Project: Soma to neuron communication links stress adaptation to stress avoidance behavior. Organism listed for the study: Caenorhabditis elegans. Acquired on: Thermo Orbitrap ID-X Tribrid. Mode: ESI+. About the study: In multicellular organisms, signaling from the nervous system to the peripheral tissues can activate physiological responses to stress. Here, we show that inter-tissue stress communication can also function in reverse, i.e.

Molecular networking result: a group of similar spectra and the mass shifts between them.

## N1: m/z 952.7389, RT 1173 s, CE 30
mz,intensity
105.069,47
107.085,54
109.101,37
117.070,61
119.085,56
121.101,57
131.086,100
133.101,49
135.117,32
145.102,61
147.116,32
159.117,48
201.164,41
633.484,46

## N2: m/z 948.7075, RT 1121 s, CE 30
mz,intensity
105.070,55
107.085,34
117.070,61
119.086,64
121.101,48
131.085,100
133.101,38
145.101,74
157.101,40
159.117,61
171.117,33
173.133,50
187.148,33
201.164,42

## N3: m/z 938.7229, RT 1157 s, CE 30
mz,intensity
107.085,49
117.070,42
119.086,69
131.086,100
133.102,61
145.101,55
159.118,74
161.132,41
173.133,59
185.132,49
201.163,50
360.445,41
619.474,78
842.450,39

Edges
N1 - N2: 4.031 (+H4)
N1 - N3: 14.016 (+CH2)

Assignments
N1: Assigned ions: 145.102 C11H13+, 131.086 C10H11+. Likely formula C62H94O6 ([M+NH4]+, ion C62H98NO6+). Class: Glycerolipids.
N2: The ion is C62H94NO6+. Class: Glycerolipids.
N3: The ion is C61H96NO6+. Class: Glycerolipids.
